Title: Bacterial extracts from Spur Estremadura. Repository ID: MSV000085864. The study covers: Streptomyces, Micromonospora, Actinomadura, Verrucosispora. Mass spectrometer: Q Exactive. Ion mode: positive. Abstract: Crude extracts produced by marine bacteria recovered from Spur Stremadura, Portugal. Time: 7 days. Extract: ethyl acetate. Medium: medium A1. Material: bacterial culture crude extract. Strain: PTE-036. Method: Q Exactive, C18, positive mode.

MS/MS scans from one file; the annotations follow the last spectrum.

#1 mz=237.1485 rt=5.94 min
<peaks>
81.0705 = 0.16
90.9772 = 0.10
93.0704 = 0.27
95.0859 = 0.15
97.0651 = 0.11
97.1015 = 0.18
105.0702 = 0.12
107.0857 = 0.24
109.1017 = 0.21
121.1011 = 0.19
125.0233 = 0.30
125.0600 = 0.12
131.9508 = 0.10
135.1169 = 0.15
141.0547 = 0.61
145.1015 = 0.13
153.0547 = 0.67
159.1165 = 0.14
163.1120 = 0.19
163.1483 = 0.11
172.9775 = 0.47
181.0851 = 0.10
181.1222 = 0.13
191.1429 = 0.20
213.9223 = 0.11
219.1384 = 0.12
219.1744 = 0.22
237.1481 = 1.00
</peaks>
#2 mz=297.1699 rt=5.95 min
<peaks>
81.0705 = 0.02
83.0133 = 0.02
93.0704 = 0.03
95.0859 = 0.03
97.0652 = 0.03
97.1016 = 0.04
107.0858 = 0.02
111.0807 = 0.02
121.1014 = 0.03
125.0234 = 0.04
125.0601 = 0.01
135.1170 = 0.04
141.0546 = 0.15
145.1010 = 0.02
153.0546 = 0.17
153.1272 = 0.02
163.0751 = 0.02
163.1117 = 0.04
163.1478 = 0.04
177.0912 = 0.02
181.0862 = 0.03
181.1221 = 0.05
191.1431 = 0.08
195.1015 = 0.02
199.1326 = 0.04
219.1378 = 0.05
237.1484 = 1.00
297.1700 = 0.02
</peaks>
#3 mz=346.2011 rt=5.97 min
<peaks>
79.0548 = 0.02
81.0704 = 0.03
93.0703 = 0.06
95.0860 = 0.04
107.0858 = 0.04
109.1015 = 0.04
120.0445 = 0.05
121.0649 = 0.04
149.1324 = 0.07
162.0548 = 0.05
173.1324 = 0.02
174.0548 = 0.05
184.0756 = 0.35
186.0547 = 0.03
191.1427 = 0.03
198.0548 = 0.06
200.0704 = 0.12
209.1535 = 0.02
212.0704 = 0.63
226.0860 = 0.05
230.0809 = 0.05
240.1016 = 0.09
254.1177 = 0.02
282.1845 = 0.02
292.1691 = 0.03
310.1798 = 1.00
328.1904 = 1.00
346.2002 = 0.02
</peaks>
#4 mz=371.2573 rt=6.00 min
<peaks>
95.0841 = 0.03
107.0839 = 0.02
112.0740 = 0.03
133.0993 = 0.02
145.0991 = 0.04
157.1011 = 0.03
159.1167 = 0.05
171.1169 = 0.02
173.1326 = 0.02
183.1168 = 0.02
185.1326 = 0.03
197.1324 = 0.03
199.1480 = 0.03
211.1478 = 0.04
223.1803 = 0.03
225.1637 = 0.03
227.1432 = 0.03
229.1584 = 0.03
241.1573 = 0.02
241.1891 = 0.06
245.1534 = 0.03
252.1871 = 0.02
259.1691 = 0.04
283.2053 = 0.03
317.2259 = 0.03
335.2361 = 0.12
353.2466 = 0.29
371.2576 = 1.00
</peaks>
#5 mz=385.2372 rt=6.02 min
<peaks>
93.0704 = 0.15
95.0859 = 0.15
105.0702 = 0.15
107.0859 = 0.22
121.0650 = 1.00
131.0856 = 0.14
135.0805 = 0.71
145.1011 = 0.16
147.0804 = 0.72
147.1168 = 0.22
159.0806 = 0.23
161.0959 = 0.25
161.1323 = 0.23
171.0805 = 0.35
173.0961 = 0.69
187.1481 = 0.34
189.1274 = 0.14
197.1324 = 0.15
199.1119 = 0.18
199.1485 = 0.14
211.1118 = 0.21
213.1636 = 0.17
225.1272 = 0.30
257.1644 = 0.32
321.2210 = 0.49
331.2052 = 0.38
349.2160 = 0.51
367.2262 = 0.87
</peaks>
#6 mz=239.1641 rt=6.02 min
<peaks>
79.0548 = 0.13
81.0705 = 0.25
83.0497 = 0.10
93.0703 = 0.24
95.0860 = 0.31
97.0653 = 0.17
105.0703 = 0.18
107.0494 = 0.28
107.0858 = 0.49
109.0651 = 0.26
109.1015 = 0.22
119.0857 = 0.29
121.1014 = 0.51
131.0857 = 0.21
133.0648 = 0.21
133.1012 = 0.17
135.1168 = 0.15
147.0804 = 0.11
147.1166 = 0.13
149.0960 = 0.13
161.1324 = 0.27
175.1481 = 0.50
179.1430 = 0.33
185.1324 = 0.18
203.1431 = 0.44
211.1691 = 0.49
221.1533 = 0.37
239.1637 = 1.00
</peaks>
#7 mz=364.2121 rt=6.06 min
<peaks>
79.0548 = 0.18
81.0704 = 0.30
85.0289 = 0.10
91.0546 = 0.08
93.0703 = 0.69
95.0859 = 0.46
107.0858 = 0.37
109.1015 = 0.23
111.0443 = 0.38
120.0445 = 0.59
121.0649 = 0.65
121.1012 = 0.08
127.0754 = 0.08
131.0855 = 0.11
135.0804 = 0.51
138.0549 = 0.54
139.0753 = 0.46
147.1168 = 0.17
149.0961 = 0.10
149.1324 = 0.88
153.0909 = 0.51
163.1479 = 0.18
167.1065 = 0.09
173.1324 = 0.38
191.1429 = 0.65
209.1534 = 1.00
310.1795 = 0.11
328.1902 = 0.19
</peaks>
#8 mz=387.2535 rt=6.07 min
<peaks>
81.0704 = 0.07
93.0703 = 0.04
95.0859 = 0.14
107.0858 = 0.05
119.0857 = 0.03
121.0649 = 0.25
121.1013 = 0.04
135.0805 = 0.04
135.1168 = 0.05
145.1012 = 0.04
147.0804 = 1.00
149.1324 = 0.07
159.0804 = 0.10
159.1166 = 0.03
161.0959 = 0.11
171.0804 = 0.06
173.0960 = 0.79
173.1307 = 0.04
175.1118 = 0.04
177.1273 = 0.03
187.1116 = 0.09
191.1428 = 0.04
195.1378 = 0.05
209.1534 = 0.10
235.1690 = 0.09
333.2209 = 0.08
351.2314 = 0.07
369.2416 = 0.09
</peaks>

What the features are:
1 (237.1485): The ion is C14H21O3+.
Peak formulas, by exact mass: 237.1481: C14H21O3+ precursor; 219.1384: C14H19O2+ loss of H2O; 191.1429: C13H19O+ loss of CH2O2; 181.1222: C11H17O2+ loss of C3H4O; 181.0851: C10H13O3+ loss of C4H8; 163.1483: C12H19+ loss of C2H2O3; 163.1120: C11H15O+ loss of C3H6O2; 159.1165: C12H15+ loss of C2H6O3; 153.0547: C8H9O3+ loss of C6H12; 145.1015: C11H13+ loss of C3H8O3; 141.0547: C7H9O3+ loss of C7H12; 135.1169: C10H15+; 125.0600: C7H9O2+; 125.0233: C6H5O3+; 121.1011: C9H13+; 109.1017: C8H13+; 107.0857: C8H11+; 105.0702: C8H9+; 97.1015: C7H13+; 97.0651: C6H9O+; 95.0859: C7H11+; 93.0704: C7H9+; 81.0705: C6H9+
2 (297.1699): C16H25O5+; most likely C16H24O5 as [M+H]+. No structure assigned.
Peak formulas, by exact mass: 297.1700: C16H25O5+ precursor; 237.1484: C14H21O3+ loss of C2H4O2; 219.1378: C14H19O2+ loss of C2H6O3; 191.1431: C13H19O+; 181.1221: C11H17O2+; 163.1478: C12H19+; 153.0546: C8H9O3+; 141.0546: C7H9O3+
3 (346.2011): The ion is best explained as C20H28NO4+.
Peak formulas, by exact mass: 346.2002: C20H28NO4+ precursor; 328.1904: C20H26NO3+ loss of H2O; 310.1798: C20H24NO2+ loss of 2 H2O; 230.0809: C13H12NO3+; 200.0704: C12H10NO2+; 184.0756: C12H10NO+; 174.0548: C10H8NO2+; 162.0548: C9H8NO2+; 149.1324: C11H17+; 120.0445: C7H6NO+; 109.1015: C8H13+; 107.0858: C8H11+; 93.0703: C7H9+
4 (371.2573): The ion is C24H35O3+. Likely class: Steroids and steroid derivatives.
Peak formulas, by exact mass: 371.2576: C24H35O3+ precursor; 353.2466: C24H33O2+ loss of H2O; 335.2361: C24H31O+ loss of 2 H2O; 317.2259: C24H29+ loss of 3 H2O; 283.2053: C20H27O+ loss of C4H8O2; 259.1691: C17H23O2+; 245.1534: C16H21O2+; 229.1584: C16H21O+; 227.1432: C16H19O+; 225.1637: C17H21+; 211.1478: C16H19+; 199.1480: C15H19+; 197.1324: C15H17+; 185.1326: C14H17+; 183.1168: C14H15+; 173.1326: C13H17+; 171.1169: C13H15+; 159.1167: C12H15+; 157.1011: C12H13+
5 (385.2372): C24H33O4+; most likely C24H32O4 as [M+H]+. No structure assigned. Likely class: Steroids and steroid derivatives.
Peak formulas, by exact mass: 367.2262: C24H31O3+ loss of H2O; 349.2160: C24H29O2+ loss of 2 H2O; 331.2052: C24H27O+ loss of 3 H2O; 321.2210: C23H29O+ loss of CH2O2 + H2O; 225.1272: C16H17O+; 213.1636: C16H21+; 211.1118: C15H15O+; 199.1485: C15H19+; 199.1119: C14H15O+; 197.1324: C15H17+; 189.1274: C13H17O+; 187.1481: C14H19+; 173.0961: C12H13O+; 171.0805: C12H11O+; 161.1323: C12H17+; 161.0959: C11H13O+; 159.0806: C11H11O+; 147.1168: C11H15+; 147.0804: C10H11O+; 145.1011: C11H13+; 135.0805: C9H11O+; 131.0856: C10H11+; 121.0650: C8H9O+; 107.0859: C8H11+; 105.0702: C8H9+; 95.0859: C7H11+; 93.0704: C7H9+
Possible structures for C24H32O4 [M+H]+ (probability): CC(C=CC(=O)O)C1CCC2C3CCC4=CC(=O)C=CC4(C)C3CC(O)C12C 0.12; CC12C=CC(=O)C=C1CCC1C2CCC2(C)C1C1CCC1C2(O)CCC(=O)O 0.04; not listed 0.84
6 (239.1641): The ion is C14H23O3+.
Peak formulas, by exact mass: 239.1637: C14H23O3+ precursor; 221.1533: C14H21O2+ loss of H2O; 211.1691: C13H23O2+ loss of CO; 203.1431: C14H19O+ loss of 2 H2O; 185.1324: C14H17+ loss of 3 H2O; 179.1430: C12H19O+ loss of C2H4O2; 175.1481: C13H19+ loss of CH2O2 + H2O; 161.1324: C12H17+ loss of C2H6O3; 149.0960: C10H13O+ loss of C4H10O2; 147.1166: C11H15+ loss of C3H8O3; 135.1168: C10H15+; 133.1012: C10H13+; 131.0857: C10H11+; 121.1014: C9H13+; 119.0857: C9H11+; 109.1015: C8H13+; 109.0651: C7H9O+; 107.0858: C8H11+; 107.0494: C7H7O+; 105.0703: C8H9+; 97.0653: C6H9O+; 95.0860: C7H11+; 93.0703: C7H9+; 83.0497: C5H7O+; 81.0705: C6H9+; 79.0548: C6H7+
7 (364.2121): C20H30NO5+; most likely C20H29NO5 as [M+H]+. No structure assigned.
Peak formulas, by exact mass: 328.1902: C20H26NO3+ loss of 2 H2O; 310.1795: C20H24NO2+ loss of 3 H2O; 209.1534: C13H21O2+; 191.1429: C13H19O+; 173.1324: C13H17+; 167.1065: C10H15O2+; 163.1479: C12H19+; 153.0909: C9H13O2+; 149.1324: C11H17+; 149.0961: C10H13O+; 147.1168: C11H15+; 139.0753: C8H11O2+; 138.0549: C7H8NO2+; 135.0804: C9H11O+; 131.0855: C10H11+; 127.0754: C7H11O2+; 121.1012: C9H13+; 121.0649: C8H9O+; 120.0445: C7H6NO+; 111.0443: C6H7O2+; 109.1015: C8H13+; 107.0858: C8H11+; 95.0859: C7H11+; 93.0703: C7H9+; 91.0546: C7H7+; 85.0289: C4H5O2+; 81.0704: C6H9+; 79.0548: C6H7+
8 (387.2535): The ion is C24H35O4+. Likely class: Steroids and steroid derivatives.
Peak formulas, by exact mass: 369.2416: C24H33O3+ loss of H2O; 351.2314: C24H31O2+ loss of 2 H2O; 333.2209: C24H29O+ loss of 3 H2O; 235.1690: C15H23O2+; 209.1534: C13H21O2+; 195.1378: C12H19O2+; 191.1428: C13H19O+; 187.1116: C13H15O+; 173.0960: C12H13O+; 171.0804: C12H11O+; 161.0959: C11H13O+; 159.0804: C11H11O+; 149.1324: C11H17+; 147.0804: C10H11O+; 135.1168: C10H15+; 135.0805: C9H11O+; 121.1013: C9H13+; 121.0649: C8H9O+; 107.0858: C8H11+; 95.0859: C7H11+; 93.0703: C7H9+; 81.0704: C6H9+
